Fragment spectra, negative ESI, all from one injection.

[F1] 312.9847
strong (>30%): 312.9846 [precursor] 251.0020 [C11H7O5S- loss of CH2OS] 171.9836 [C6H4O4S-•]
medium (5-30%): 249.0227 [C12H9O4S- loss of O2S] 295.9820 [C12H8O5S2-•] 202.0788 79.9574 108.0217 [C6H4O2-•]
Call: Ion C12H9O6S2-, likely [M-H]- of C12H10O6S2; structure open. Likely class: Benzene and substituted derivatives. Confidence 0.93.
Ranked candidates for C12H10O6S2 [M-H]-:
  4-(benzenesulfonyloxy)benzenesulfonic acid, O=S(=O)(O)c1ccc(OS(=O)(=O)c2ccccc2)cc1, p=9%
  4-(4-hydroxyphenyl)sulfonylbenzenesulfonic acid, O=S(=O)(O)c1ccc(S(=O)(=O)c2ccc(O)cc2)cc1, p=4%
  O=S(O)c1ccc(Oc2ccc(S(=O)(=O)O)cc2)cc1 (in silico), p=3%
  not listed, p=84%

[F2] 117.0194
strong (>30%): 73.0295 [C3H5O2- loss of CO2] 117.0193 [precursor]
medium (5-30%): 99.0088 [C4H3O3- loss of H2O] 43.9989
Call: Ion C4H5O4-, likely [M-H]- of C4H6O4; structure open. Confidence 0.99.
Ranked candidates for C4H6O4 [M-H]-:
  Succinic acid, O=C(O)CCC(=O)O, p=47%
  CC(O)C(=O)C(=O)O, p=5%
  not listed, p=48%

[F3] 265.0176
strong (>30%): 265.0180 [precursor]
weak (<5%): 124.0168 [C6H4O3-•] 202.0788 156.9966 [C6H5O3S-]
Call: Ion C12H9O5S-, likely [M-H]- of C12H10O5S; structure open. Confidence 0.97.
Ranked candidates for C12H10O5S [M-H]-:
  4-(4-hydroxyphenyl)sulfonylbenzene-1,2-diol, O=S(=O)(c1ccc(O)cc1)c1ccc(O)c(O)c1 (in silico), p=14%
  O=S(=O)(c1cccc(O)c1)c1ccc(O)c(O)c1 (in silico), p=5%
  not listed, p=81%

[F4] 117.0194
strong (>30%): 73.0296 [C3H5O2- loss of CO2] 117.0196 [precursor]
medium (5-30%): 43.9990 99.0089 [C4H3O3- loss of H2O]
Call: Ion C4H5O4-, likely [M-H]- of C4H6O4; structure open. Confidence 0.99.
Ranked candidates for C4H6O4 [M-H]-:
  Succinic acid, O=C(O)CCC(=O)O, p=47%
  3-hydroxy-3-(1-hydroxyethyl)oxiran-2-one, CC(O)C1(O)OC1=O, p=5%
  not listed, p=48%

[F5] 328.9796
strong (>30%): 328.9795 [precursor] 249.0226 [C12H9O4S- loss of SO3]
medium (5-30%): 171.9835 [C6H4O4S-•] 108.0217 [C6H4O2-•]
Call: Ion C12H9O7S2-, likely [M-H]- of C12H10O7S2; structure open. Confidence 1.00.
Ranked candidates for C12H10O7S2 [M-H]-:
  4-(4-sulfophenoxy)benzenesulfonic acid, O=S(=O)(O)c1ccc(Oc2ccc(S(=O)(=O)O)cc2)cc1, p=46%
  not listed, p=54%

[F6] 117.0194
strong (>30%): 73.0296 [C3H5O2- loss of CO2] 117.0194 [precursor]
medium (5-30%): 99.0089 [C4H3O3- loss of H2O] 43.9990
Call: Ion C4H5O4-, likely [M-H]- of C4H6O4; structure open. Confidence 0.99.
Ranked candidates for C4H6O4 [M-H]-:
  Succinic acid, O=C(O)CCC(=O)O, p=47%
  CC(O)C(=O)C(=O)O, p=5%
  not listed, p=48%

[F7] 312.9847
strong (>30%): 312.9848 [precursor] 171.9837 [C6H4O4S-•] 249.0229 [C12H9O4S- loss of O2S] 251.0021 [C11H7O5S- loss of CH2OS]
Call: Ion C12H9O6S2-, likely [M-H]- of C12H10O6S2; structure open. Likely class: Benzene and substituted derivatives. Confidence 0.97.
Ranked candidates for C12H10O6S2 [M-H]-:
  4-(benzenesulfonyloxy)benzenesulfonic acid, O=S(=O)(O)c1ccc(OS(=O)(=O)c2ccccc2)cc1, p=9%
  4-(4-hydroxyphenyl)sulfonylbenzenesulfonic acid, O=S(=O)(O)c1ccc(S(=O)(=O)c2ccc(O)cc2)cc1, p=4%
  O=S(O)c1ccc(Oc2ccc(S(=O)(=O)O)cc2)cc1 (in silico), p=3%
  not listed, p=84%

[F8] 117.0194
strong (>30%): 73.0296 [C3H5O2- loss of CO2] 117.0195 [precursor]
medium (5-30%): 43.9990 99.0088 [C4H3O3- loss of H2O]
Call: Ion C4H5O4-, likely [M-H]- of C4H6O4; structure open. Confidence 0.99.
Ranked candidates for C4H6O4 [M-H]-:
  Succinic acid, O=C(O)CCC(=O)O, p=44%
  Methylmalonic acid, CC(C(=O)O)C(=O)O, p=5%
  not listed, p=51%

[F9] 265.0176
strong (>30%): 265.0177 [precursor]
medium (5-30%): 171.9835 [C6H4O4S-•] 108.0217 [C6H4O2-•] 79.9574 202.0788
Call: Ion C12H9O5S-, likely [M-H]- of C12H10O5S; structure open. Likely class: Benzene and substituted derivatives. Confidence 1.00.
Ranked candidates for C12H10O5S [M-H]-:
  4-(4-hydroxyphenoxy)benzenesulfonic acid, O=S(=O)(O)c1ccc(Oc2ccc(O)cc2)cc1, p=48%
  4-(2-hydroxyphenoxy)benzenesulfonic acid, O=S(=O)(O)c1ccc(Oc2ccccc2O)cc1, p=4%
  not listed, p=48%

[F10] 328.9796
strong (>30%): 328.9797 [precursor] 249.0228 [C12H9O4S- loss of SO3]
medium (5-30%): 171.9835 [C6H4O4S-•] 108.0217 [C6H4O2-•]
Call: Ion C12H9O7S2-, likely [M-H]- of C12H10O7S2; structure open. Confidence 1.00.
Ranked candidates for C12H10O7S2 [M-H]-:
  4-(4-sulfophenoxy)benzenesulfonic acid, O=S(=O)(O)c1ccc(Oc2ccc(S(=O)(=O)O)cc2)cc1, p=46%
  not listed, p=54%

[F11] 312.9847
strong (>30%): 312.9846 [precursor] 171.9836 [C6H4O4S-•]
medium (5-30%): 249.0228 [C12H9O4S- loss of O2S] 251.0020 [C11H7O5S- loss of CH2OS]
Call: Ion C12H9O6S2-, likely [M-H]- of C12H10O6S2; structure open. Likely class: Benzene and substituted derivatives. Confidence 0.97.
Ranked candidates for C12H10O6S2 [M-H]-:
  4-(benzenesulfonyloxy)benzenesulfonic acid, O=S(=O)(O)c1ccc(OS(=O)(=O)c2ccccc2)cc1, p=9%
  4-(4-hydroxyphenyl)sulfonylbenzenesulfonic acid, O=S(=O)(O)c1ccc(S(=O)(=O)c2ccc(O)cc2)cc1, p=4%
  O=S(O)c1ccc(Oc2ccc(S(=O)(=O)O)cc2)cc1 (in silico), p=3%
  not listed, p=84%

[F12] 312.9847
strong (>30%): 312.9849 [precursor] 171.9837 [C6H4O4S-•] 249.0230 [C12H9O4S- loss of O2S]
medium (5-30%): 251.0022 [C11H7O5S- loss of CH2OS] 248.0149 [C12H8O4S-•]
Call: Ion C12H9O6S2-, likely [M-H]- of C12H10O6S2; structure open. Likely class: Benzene and substituted derivatives. Confidence 0.97.
Ranked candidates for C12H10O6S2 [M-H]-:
  4-(benzenesulfonyloxy)benzenesulfonic acid, O=S(=O)(O)c1ccc(OS(=O)(=O)c2ccccc2)cc1, p=9%
  4-(4-hydroxyphenyl)sulfonylbenzenesulfonic acid, O=S(=O)(O)c1ccc(S(=O)(=O)c2ccc(O)cc2)cc1, p=4%
  O=S(O)c1ccc(Oc2ccc(S(=O)(=O)O)cc2)cc1 (in silico), p=3%
  not listed, p=84%
